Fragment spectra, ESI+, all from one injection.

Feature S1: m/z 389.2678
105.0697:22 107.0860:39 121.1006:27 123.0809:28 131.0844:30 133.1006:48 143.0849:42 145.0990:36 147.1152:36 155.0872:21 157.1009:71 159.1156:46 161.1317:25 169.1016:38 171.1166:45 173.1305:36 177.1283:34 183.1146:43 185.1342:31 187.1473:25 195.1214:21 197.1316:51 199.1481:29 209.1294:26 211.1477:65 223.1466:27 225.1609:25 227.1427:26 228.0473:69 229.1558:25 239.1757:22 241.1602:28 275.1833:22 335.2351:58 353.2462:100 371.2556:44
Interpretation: Ion formula C24H37O4+; adduct and structure open. Class: Steroids and steroid derivatives. RT 2.3 min.
Fragment ions: 105.0697 C8H9+ | 107.0860 C8H11+ | 121.1006 C9H13+ | 131.0844 C10H11+ | 133.1006 C10H13+ | 143.0849 C11H11+ | 147.1152 C11H15+ | 157.1009 C12H13+ | 159.1156 C12H15+ | 161.1317 C12H17+ | 171.1166 C13H15+ | 187.1473 C14H19+ | 197.1316 C15H17+ (C9H20O4 lost) | 199.1481 C15H19+ (C9H18O4 lost) | 211.1477 C16H19+ (C8H18O4 lost) | 227.1427 C16H19O+ (C8H18O3 lost) | 335.2351 C24H31O+ (3 H2O lost) | 353.2462 C24H33O2+ (2 H2O lost) | 371.2556 C24H35O3+ (H2O lost)

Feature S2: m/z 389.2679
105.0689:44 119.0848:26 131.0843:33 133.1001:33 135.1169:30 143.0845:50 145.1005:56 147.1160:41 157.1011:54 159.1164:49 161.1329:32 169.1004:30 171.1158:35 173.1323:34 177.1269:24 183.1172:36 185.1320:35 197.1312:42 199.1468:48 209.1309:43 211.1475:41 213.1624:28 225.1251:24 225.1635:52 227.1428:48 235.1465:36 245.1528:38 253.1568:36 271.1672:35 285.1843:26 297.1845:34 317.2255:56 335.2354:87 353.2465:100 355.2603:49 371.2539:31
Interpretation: Ion formula C24H37O4+; adduct and structure open. Class: Steroids and steroid derivatives. RT 2.5 min.
Fragment ions: 105.0689 C8H9+ | 119.0848 C9H11+ | 131.0843 C10H11+ | 133.1001 C10H13+ | 135.1169 C10H15+ | 143.0845 C11H11+ | 145.1005 C11H13+ | 147.1160 C11H15+ | 157.1011 C12H13+ | 159.1164 C12H15+ | 169.1004 C13H13+ | 171.1158 C13H15+ | 173.1323 C13H17+ | 177.1269 C12H17O+ | 185.1320 C14H17+ | 197.1312 C15H17+ (C9H20O4 lost) | 199.1468 C15H19+ (C9H18O4 lost) | 209.1309 C16H17+ (C8H20O4 lost) | 211.1475 C16H19+ (C8H18O4 lost) | 213.1624 C16H21+ (C8H16O4 lost) | 225.1635 C17H21+ (C7H16O4 lost) | 227.1428 C16H19O+ (C8H18O3 lost) | 245.1528 C16H21O2+ (C8H16O2 lost) | 271.1672 C18H23O2+ (C6H14O2 lost) | 285.1843 C19H25O2+ (C5H12O2 lost) | 317.2255 C24H29+ (H8O4 lost) | 335.2354 C24H31O+ (3 H2O lost) | 353.2465 C24H33O2+ (2 H2O lost)

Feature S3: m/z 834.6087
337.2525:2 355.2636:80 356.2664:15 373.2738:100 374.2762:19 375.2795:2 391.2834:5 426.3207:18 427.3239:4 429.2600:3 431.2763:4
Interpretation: Ion formula C48H84NO10+; adduct and structure open. Class: Steroids and steroid derivatives. RT 2.7 min.
Fragment ions: 391.2834 C24H39O4+ | 426.3207 C24H44NO5+

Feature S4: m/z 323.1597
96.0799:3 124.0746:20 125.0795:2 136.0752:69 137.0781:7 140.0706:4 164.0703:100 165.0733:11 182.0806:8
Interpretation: Ion formula C16H23N2O5+; adduct and structure open. RT 2.0 min.
Fragment ions: 124.0746 C7H10NO+ (C9H13NO4 lost) | 136.0752 C8H10NO+ (C8H13NO4 lost) | 164.0703 C9H10NO2+ (C7H13NO3 lost) | 182.0806 C9H12NO3+ (C7H11NO2 lost)

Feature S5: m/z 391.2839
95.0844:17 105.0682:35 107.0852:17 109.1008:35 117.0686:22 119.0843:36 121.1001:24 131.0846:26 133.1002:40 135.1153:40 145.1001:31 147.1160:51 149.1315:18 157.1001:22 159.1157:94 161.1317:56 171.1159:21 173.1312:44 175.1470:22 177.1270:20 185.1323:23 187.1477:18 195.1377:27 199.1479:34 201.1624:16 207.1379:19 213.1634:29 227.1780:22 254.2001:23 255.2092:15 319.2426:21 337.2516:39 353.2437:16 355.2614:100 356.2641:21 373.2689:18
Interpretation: Ion formula C24H39O4+; adduct and structure open. Class: Steroids and steroid derivatives. RT 2.5 min.
Fragment ions: 95.0844 C7H11+ | 107.0852 C8H11+ | 109.1008 C8H13+ | 117.0686 C9H9+ | 119.0843 C9H11+ | 121.1001 C9H13+ | 131.0846 C10H11+ | 133.1002 C10H13+ | 135.1153 C10H15+ | 145.1001 C11H13+ | 147.1160 C11H15+ | 149.1315 C11H17+ | 157.1001 C12H13+ | 159.1157 C12H15+ | 161.1317 C12H17+ | 171.1159 C13H15+ | 173.1312 C13H17+ | 175.1470 C13H19+ | 177.1270 C12H17O+ | 185.1323 C14H17+ | 187.1477 C14H19+ | 195.1377 C12H19O2+ (C12H20O2 lost) | 199.1479 C15H19+ (C9H20O4 lost) | 201.1624 C15H21+ (C9H18O4 lost) | 207.1379 C13H19O2+ (C11H20O2 lost) | 213.1634 C16H21+ (C8H18O4 lost) | 227.1780 C17H23+ (C7H16O4 lost) | 255.2092 C19H27+ (C5H12O4 lost) | 337.2516 C24H33O+ (3 H2O lost) | 355.2614 C24H35O2+ (2 H2O lost)

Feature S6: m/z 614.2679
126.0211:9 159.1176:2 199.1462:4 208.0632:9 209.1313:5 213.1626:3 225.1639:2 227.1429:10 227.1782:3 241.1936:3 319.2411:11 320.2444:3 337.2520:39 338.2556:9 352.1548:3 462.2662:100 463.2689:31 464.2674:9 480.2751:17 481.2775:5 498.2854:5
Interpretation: Unassigned. RT 2.1 min.

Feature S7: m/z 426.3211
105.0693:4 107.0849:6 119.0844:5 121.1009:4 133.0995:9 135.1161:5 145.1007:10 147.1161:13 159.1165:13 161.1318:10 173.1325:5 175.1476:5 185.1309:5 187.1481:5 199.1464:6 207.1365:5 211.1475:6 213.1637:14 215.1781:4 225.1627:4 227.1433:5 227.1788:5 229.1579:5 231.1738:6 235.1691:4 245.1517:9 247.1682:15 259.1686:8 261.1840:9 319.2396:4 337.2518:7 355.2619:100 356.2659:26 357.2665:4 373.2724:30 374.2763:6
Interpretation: Level 3: C24H40O5 | [M+NH4]+ | cholic acid or isomer | CC(CCC(=O)O)C1CCC2C3C(O)CC4CC(O)CCC4(C)C3CC(O)C12C. (Steroids and steroid derivatives). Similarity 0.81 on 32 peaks. Possibly an in-source product of S3. RT 2.6 min.
Fragment ions: 105.0693 C8H9+ | 107.0849 C8H11+ | 119.0844 C9H11+ | 121.1009 C9H13+ | 135.1161 C10H15+ | 145.1007 C11H13+ | 147.1161 C11H15+ | 159.1165 C12H15+ | 161.1318 C12H17+ | 173.1325 C13H17+ | 175.1476 C13H19+ | 185.1309 C14H17+ | 187.1481 C14H19+ | 199.1464 C15H19+ | 207.1365 C13H19O2+ | 211.1475 C16H19+ | 213.1637 C16H21+ | 215.1781 C16H23+ | 225.1627 C17H21+ | 227.1788 C17H23+ (C7H21NO5 lost) | 337.2518 C24H33O+ (H11NO4 lost) | 355.2619 C24H35O2+ (H9NO3 lost) | 373.2724 C24H37O3+ (2 H2O + NH3 lost)

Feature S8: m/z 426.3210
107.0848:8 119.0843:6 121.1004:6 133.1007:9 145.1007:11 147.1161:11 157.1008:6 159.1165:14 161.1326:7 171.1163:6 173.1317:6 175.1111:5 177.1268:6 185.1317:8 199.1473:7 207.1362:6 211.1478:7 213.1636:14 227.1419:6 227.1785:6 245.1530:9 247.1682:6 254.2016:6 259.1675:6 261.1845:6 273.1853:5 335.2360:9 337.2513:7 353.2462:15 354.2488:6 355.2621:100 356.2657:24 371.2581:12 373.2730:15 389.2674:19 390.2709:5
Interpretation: C24H40O5, [M+NH4]+: cholic acid or an isomer (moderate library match). CC(CCC(=O)O)C1CCC2C3C(O)CC4CC(O)CCC4(C)C3CC(O)C12C. Compound class: Lipids and lipid-like molecules / Steroids and steroid derivatives. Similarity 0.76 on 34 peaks. May be an in-source fragment of S3. RT 2.7 min.
Fragment ions: 107.0848 C8H11+ | 119.0843 C9H11+ | 121.1004 C9H13+ | 133.1007 C10H13+ | 145.1007 C11H13+ | 147.1161 C11H15+ | 157.1008 C12H13+ | 159.1165 C12H15+ | 161.1326 C12H17+ | 171.1163 C13H15+ | 173.1317 C13H17+ | 185.1317 C14H17+ | 199.1473 C15H19+ | 211.1478 C16H19+ | 213.1636 C16H21+ | 227.1419 C16H19O+ (C8H25NO4 lost) | 227.1785 C17H23+ (C7H21NO5 lost) | 337.2513 C24H33O+ (H11NO4 lost) | 355.2621 C24H35O2+ (H9NO3 lost)

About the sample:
Organism or sample type: Mus musculus
MS platform: impact
Sample metadata: material: feces; genotype: ApoE knockout
Project: ApoE-Knockout Mice Hypoxia Antibiotics
